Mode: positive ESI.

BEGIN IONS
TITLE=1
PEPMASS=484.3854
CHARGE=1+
45.0355 17
57.0710 12 C4H9+
71.0881 15
83.0871 4
85.1025 12 C6H13+
89.0629 59
117.0899 13 C6H13O2+
133.0886 40
141.1680 9
177.1099 5
177.1240 3
223.1537 3
229.2148 26 C14H29O2+
273.2442 5
327.2044 21 C14H31O8+
467.3608 100 C24H51O8+ (loss of NH3)
END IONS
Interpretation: Ion formula C24H54NO8+; adduct and structure open. Class: Organooxygen compounds. Confidence 1.00. Observed at 7.2 min.

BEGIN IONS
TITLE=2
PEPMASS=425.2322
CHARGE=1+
69.0723 8
93.0330 7 C6H5O+
123.0435 9 C7H7O2+
135.0443 12 C8H7O2+
137.0604 17 C8H9O2+
147.0414 7
149.0606 17 C9H9O2+
153.0539 8 C8H9O3+
161.0589 17 C10H9O2+
165.0564 33 C9H9O3+
167.0711 25 C9H11O3+
173.0929 11
179.0674 12
179.0796 7
189.0924 26 C12H13O2+
191.0757 11
191.1061 100 C12H15O2+
203.1076 7 C13H15O2+
221.1186 36 C13H17O3+
295.0926 7
301.0750 11
301.1090 22 C17H17O5+
313.1089 42 C18H17O5+
323.1201 9
355.1489 7
357.1755 21
369.1731 48 C22H25O5+ (loss of C4H8)
425.2289 28 precursor
END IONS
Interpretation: C26H32O5, [M+H]+: Licoricidin or an isomer (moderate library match). C(C=C(C)C)c1c(O)ccc(C2COc3cc(O)c(CC=C(C)C)c(OC)c3C2)c1O. (Isoflavonoids). Observed at 6.9 min.

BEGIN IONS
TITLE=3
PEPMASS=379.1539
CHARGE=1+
81.0721 3
91.0529 9 C7H7+
107.0472 2
107.0866 3
119.0470 3
131.0479 3
135.0448 2
137.0595 5 C8H9O2+
147.0439 100 C9H7O2+
149.0570 7
159.0403 3
165.0538 5 C9H9O3+
171.0430 8 C11H7O2+
171.0541 3
177.0502 15
184.0504 3
189.0925 2
191.1092 12
207.0928 4
221.1148 10
225.0574 3
233.1199 7 C14H17O3+
235.0789 3
279.0654 3
280.0785 3
291.0696 3
323.0904 55 C19H15O5+ (loss of C4H8)
379.1595 18
END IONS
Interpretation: Ion formula C23H23O5+; adduct and structure open. Confidence 0.91. Observed at 7.0 min.

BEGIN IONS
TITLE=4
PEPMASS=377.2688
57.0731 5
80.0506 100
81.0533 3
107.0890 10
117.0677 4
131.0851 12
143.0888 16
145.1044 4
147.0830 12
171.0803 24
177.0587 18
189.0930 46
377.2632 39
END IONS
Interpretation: No annotation. Observed at 7.1 min.

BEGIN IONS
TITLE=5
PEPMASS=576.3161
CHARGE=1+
89.0620 6
105.0706 4
131.0507 5 C9H7O+
133.0658 11 C9H9O+
133.0856 9
137.0608 5 C8H9O2+
161.0598 40 C10H9O2+
163.0761 12 C10H11O2+
165.0908 4
177.1115 3
179.0706 25 C10H11O3+
193.0864 100 C11H13O3+
199.0776 9 C13H11O2+
233.1873 7
259.0762 3
263.1312 3
277.2135 6
281.2889 3
291.1025 35 C19H15O3+
295.1631 3
301.1457 8 C18H21O4+
323.1299 27
393.1678 25
425.1937 17
447.2516 3
447.2681 4
457.2301 9
559.3777 30
END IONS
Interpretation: C31H46NO9+; most likely C31H42O9 as [M+NH4]+. No structure assigned. Confidence 0.97. Observed at 7.2 min.
Candidates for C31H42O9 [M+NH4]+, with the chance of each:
- COc1cc(C(OC)C(COC(=O)CC(C)C)Oc2ccc(C=CCOC(=O)CC(C)C)cc2OC)ccc1O 13%
- other 87%

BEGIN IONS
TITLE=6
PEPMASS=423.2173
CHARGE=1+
68.9990 3
79.0557 2
107.0504 3
133.0672 2
135.0443 9 C8H7O2+
137.0603 6 C8H9O2+
145.1013 3
149.0603 25 C9H9O2+
159.0448 2
163.1139 2
165.0555 11 C9H9O3+
173.0963 13 C12H13O+
177.0555 7 C10H9O3+
191.1074 100 C12H15O2+
215.1078 10 C14H15O2+
221.1176 24 C13H17O3+
267.0700 2
279.0624 2
281.0809 4 C17H13O4+
299.0920 14 C17H15O5+
311.0909 13 C18H15O5+
354.1463 3
367.1549 49 C22H23O5+ (loss of C4H8)
423.2145 30 precursor
END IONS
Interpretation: Ion formula C26H31O5+; adduct and structure open. Class: Isoflavonoids. Confidence 1.00. Observed at 7.0 min.

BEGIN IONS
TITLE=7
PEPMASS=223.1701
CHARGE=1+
43.0208 1
68.9968 1
69.0347 1
77.0393 1
79.0526 1
85.0289 13 C4H5O2+
107.0505 1
111.0441 3 C6H7O2+
124.0520 33
125.0591 7 C7H9O2+ (loss of C7H14)
137.0599 16 C8H9O2+ (loss of C6H14)
138.0682 2
149.0262 1
190.9991 3
207.0314 7
223.1693 100 precursor
END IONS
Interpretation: C14H23O2+; most likely C14H22O2 as [M+H]+. No structure assigned. Confidence 0.99. Observed at 6.8 min.

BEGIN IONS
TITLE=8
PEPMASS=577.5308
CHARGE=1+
81.0723 4
83.0864 4
109.1000 4
121.0985 8 C4H13N2O2+
149.1343 6 C11H17+
161.0611 23 C10H9O2+
162.0619 13
163.0761 6 C10H11O2+
165.1668 5
179.0725 13
179.1724 4
193.0860 39 C11H13O3+
194.0905 20
245.2271 20 C18H29+
263.2379 33 C18H31O+
280.2622 100 C18H34NO+
281.2639 5
291.1036 15
292.1019 10
297.2708 3
320.2591 4
323.1235 7
324.1324 18
393.1652 9
394.1742 11
425.2148 7
426.1975 12
458.2200 11
END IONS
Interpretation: Ion formula C36H69N2O3+; adduct and structure open. Another ion of the same compound would help confirm this. Confidence 0.91. Observed at 7.1 min.

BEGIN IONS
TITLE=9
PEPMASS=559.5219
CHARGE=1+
81.0715 5 C6H9+
95.0879 11
107.0843 3
109.1038 11
111.0782 6
114.0943 8
119.0833 6 C4H11N2O2+
123.1183 6 C9H15+
133.0952 12
145.1005 9 C11H13+
149.0177 10
149.1352 13
151.1099 5
151.1508 10
155.1478 16
165.1673 7
170.1564 17
217.1948 4
245.2279 80 C18H29+
263.2352 53 C18H31O+
263.2503 13 C17H31N2+
280.2648 100 C18H34NO+
524.4753 24
END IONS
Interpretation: Ion formula C36H67N2O2+; adduct and structure open. Confidence 0.99. Observed at 7.1 min.

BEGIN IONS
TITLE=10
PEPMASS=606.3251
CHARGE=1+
133.0677 6
147.0468 24
149.0619 15
177.0595 15
179.0718 25 C10H11O3+
181.0841 27
191.0671 45
193.0862 55 C11H13O3+
199.0724 5
209.0797 65 C11H13O4+
209.0936 11
223.0983 100 C12H15O4+
275.1085 17 C19H15O2+
280.2607 8
293.1404 87 C16H21O5+
294.2435 13 C18H32NO2+
296.2433 13
296.2588 17 C18H34NO2+
301.1383 13
318.2519 27
321.1197 9 C13H21O9+
334.2095 9
353.1339 35
423.1619 10 C21H27O9+
423.1887 33
455.2007 5
455.2131 21
588.4203 24
END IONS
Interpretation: Ion formula C32H48NO10+; adduct and structure open. Confidence 0.95. Observed at 7.0 min.

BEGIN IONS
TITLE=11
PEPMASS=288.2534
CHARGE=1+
57.0728 24
67.0552 11 C5H7+
69.0719 9
79.0551 19 C6H7+
81.0731 36
83.0855 10 C6H11+
85.0663 21 C5H9O+
91.0582 3
93.0689 15 C7H9+
95.0871 15 C7H11+
97.1020 24 C7H13+
109.1013 13 C8H13+
123.1225 4
137.1343 29 C10H17+
147.1135 17
151.1456 9
167.1441 5
217.1979 39
225.2326 5
235.2040 56 C16H27O+ (loss of 2 H2O + NH3)
253.2164 100 C16H29O2+ (loss of H2O + NH3)
END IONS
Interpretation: Ion formula C16H34NO3+; adduct and structure open. Confidence 0.98. Observed at 7.1 min.

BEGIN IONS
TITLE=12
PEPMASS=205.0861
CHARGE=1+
65.0402 23 C5H5+
79.0592 3
80.0259 7
84.9610 9
93.0336 18 C6H5O+
121.0272 19 C7H5O2+ (loss of C5H8O)
149.0234 100 C8H5O3+ (loss of C4H8)
END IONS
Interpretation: Ion formula C12H13O3+; adduct and structure open. Class: Benzene and substituted derivatives. Confidence 1.00. Observed at 7.0 min.

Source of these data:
Source given for the study: unidentified soil organisms
Acquired on: TripleTOF 5600
Study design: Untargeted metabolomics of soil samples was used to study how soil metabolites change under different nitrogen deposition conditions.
Material: soil
Method: positive mode, TripleTOF 5600
Title: Nitrogen deposition soil samples
Keywords: untargeted soil metabolomics
